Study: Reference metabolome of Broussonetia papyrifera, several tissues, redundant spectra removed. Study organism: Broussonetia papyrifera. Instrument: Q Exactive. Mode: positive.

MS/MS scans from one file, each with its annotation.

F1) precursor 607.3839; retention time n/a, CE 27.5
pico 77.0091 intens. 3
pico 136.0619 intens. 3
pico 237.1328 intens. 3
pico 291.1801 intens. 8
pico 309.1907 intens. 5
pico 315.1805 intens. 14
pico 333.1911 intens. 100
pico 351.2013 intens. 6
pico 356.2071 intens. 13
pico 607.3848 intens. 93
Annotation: No confident match or formula.

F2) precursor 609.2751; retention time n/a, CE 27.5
pico 61.0293 intens. 18 "C2H5O2+"
pico 81.0342 intens. 100
pico 83.0862 intens. 19 "C6H11+"
pico 85.0290 intens. 26 "C4H5O2+"
pico 95.0496 intens. 45
pico 193.1223 intens. 80
pico 267.1591 intens. 53
pico 285.1697 intens. 74 "C8H22FN6O4+"
pico 309.1699 intens. 35 "C10H22FN6O4+"
pico 433.0755 intens. 25
Annotation: Level 4: C30H34F2N8O4 | [M+H]+.

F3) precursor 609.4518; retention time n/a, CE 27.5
pico 67.0551 intens. 20 "C5H7+"
pico 79.0549 intens. 14 "C6H7+"
pico 81.0705 intens. 21 "C6H9+"
pico 93.0705 intens. 14 "C7H9+"
pico 95.0861 intens. 17 "C7H11+"
pico 143.0857 intens. 13 "C11H11+"
pico 145.1012 intens. 12 "C11H13+"
pico 157.1014 intens. 13 "C12H13+"
pico 169.1012 intens. 12 "C13H13+"
pico 609.4515 intens. 100 "C39H61O5+ precursor"
Annotation: Ion formula C39H61O5+; adduct and structure open.

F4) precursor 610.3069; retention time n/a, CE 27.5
pico 60.0453 intens. 20 "C2H6NO+"
pico 69.0343 intens. 16 "C4H5O+"
pico 81.0342 intens. 15 "C5H5O+"
pico 85.0290 intens. 16 "C4H5O2+"
pico 132.0657 intens. 19 "C5H10NO3+"
pico 326.2326 intens. 16 "C18H32NO4+"
pico 344.2432 intens. 20 "C18H34NO5+"
pico 362.2537 intens. 25 "C18H36NO6+"
pico 566.3174 intens. 15 "C26H48NO12+ (CO2 lost)"
pico 610.3070 intens. 100 "C27H48NO14+ precursor"
Annotation: C27H48NO14+; most likely C27H47NO14 as [M+H]+. No structure assigned.

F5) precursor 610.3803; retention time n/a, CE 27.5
pico 67.0551 intens. 48 "C5H7+"
pico 69.0707 intens. 46 "C5H9+"
pico 81.0706 intens. 99 "C6H9+"
pico 93.0705 intens. 53 "C7H9+"
pico 95.0862 intens. 100 "C7H11+"
pico 107.0860 intens. 39 "C8H11+"
pico 109.1016 intens. 59 "C8H13+"
pico 121.1015 intens. 37 "C9H13+"
pico 273.2581 intens. 53 "C20H33+"
pico 291.2687 intens. 37 "C20H35O+"
Annotation: C29H56NO12+; most likely C29H52O12 as [M+NH4]+. No structure assigned.

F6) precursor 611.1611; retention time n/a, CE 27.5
pico 137.0235 intens. 30 "C7H5O3+"
pico 311.0552 intens. 82 "C17H11O6+"
pico 323.0555 intens. 49 "C18H11O6+"
pico 341.0658 intens. 96 "C18H13O7+"
pico 353.0658 intens. 60 "C19H13O7+"
pico 365.0653 intens. 33
pico 395.0764 intens. 53
pico 425.0871 intens. 40
pico 443.0980 intens. 34 "C22H19O10+ (C5H12O6 lost)"
pico 473.1084 intens. 100 "C23H21O11+ (C4H10O5 lost)"
Annotation: Ion formula C27H31O16+; adduct and structure open.

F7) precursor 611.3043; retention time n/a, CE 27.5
pico 203.0527 intens. 3 "C6H12NaO6+"
pico 245.0630 intens. 7 "C8H14NaO7+"
pico 275.1844 intens. 9
pico 277.1778 intens. 2
pico 287.0368 intens. 2
pico 289.0530 intens. 64 "C9H14NaO9+"
pico 345.2402 intens. 28 "C20H34NaO3+"
pico 567.3140 intens. 8 "C28H48NaO10+ (CO2 lost)"
pico 593.2941 intens. 3 "C29H46NaO11+ (H2O lost)"
pico 611.3040 intens. 100 "C29H48NaO12+ precursor"
Annotation: C29H48NaO12+; most likely C29H48O12 as [M+Na]+. No structure assigned. Class: Prenol lipids.

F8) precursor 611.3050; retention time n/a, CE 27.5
pico 275.1856 intens. 25 "C14H27O5+"
pico 405.2488 intens. 9 "C20H37O8+"
pico 507.2937 intens. 6 "C26H44NaO8+ (C3H4O4 lost)"
pico 523.2515 intens. 17 "C25H40NaO10+ (C4H8O2 lost)"
pico 531.2925 intens. 7
pico 549.3033 intens. 12
pico 567.3135 intens. 15
pico 575.2829 intens. 29
pico 593.2938 intens. 100 "C29H46NaO11+ (H2O lost)"
pico 611.3038 intens. 92 "C29H48NaO12+ precursor"
Annotation: C29H48NaO12+; most likely C29H48O12 as [M+Na]+. No structure assigned.

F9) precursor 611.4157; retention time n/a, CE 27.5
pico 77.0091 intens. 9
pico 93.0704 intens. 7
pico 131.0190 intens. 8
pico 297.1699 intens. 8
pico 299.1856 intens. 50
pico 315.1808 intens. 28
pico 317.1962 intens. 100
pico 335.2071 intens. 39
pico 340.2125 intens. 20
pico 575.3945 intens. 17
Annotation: Unassigned.

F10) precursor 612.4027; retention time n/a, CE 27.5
pico 118.0656 intens. 4
pico 125.0001 intens. 6 "C2H6O4P+"
pico 144.0810 intens. 12 "C10H10N+"
pico 158.0962 intens. 5 "C11H12N+"
pico 176.1435 intens. 23 "C12H18N+"
pico 202.1592 intens. 100 "C14H20N+"
pico 220.1698 intens. 89 "C14H22NO+"
pico 300.1361 intens. 61 "C14H23NO4P+"
pico 594.3923 intens. 6 "C33H57NO6P+ (H2O lost)"
pico 612.4026 intens. 37 "C33H59NO7P+ precursor"
Annotation: Ion C33H59NO7P+; neutral C33H58NO7P, RDBE 6; structure open.

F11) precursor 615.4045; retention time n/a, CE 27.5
pico 91.0548 intens. 81 "C7H7+"
pico 93.0704 intens. 88 "C7H9+"
pico 105.0703 intens. 100 "C8H9+"
pico 107.0860 intens. 89 "C8H11+"
pico 119.0859 intens. 88 "C9H11+"
pico 121.1015 intens. 86 "C9H13+"
pico 145.1013 intens. 83 "C11H13+"
pico 233.1536 intens. 92 "C15H21O2+"
pico 597.3950 intens. 79 "C40H53O4+ (H2O lost)"
pico 615.4062 intens. 94 "C40H55O5+ precursor"
Annotation: Ion formula C40H55O5+; adduct and structure open. Class: Prenol lipids.

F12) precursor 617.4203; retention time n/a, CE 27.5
pico 81.0706 intens. 66 "C6H9+"
pico 91.0549 intens. 62 "C7H7+"
pico 93.0706 intens. 81 "C7H9+"
pico 105.0704 intens. 94 "C8H9+"
pico 107.0861 intens. 74 "C8H11+"
pico 119.0858 intens. 66 "C9H11+"
pico 121.1015 intens. 100 "C9H13+"
pico 145.1013 intens. 79 "C11H13+"
pico 167.1067 intens. 78 "C10H15O2+"
pico 617.4186 intens. 63 "C40H57O5+ precursor"
Annotation: C40H57O5+; most likely C40H56O5 as [M+H]+. No structure assigned.
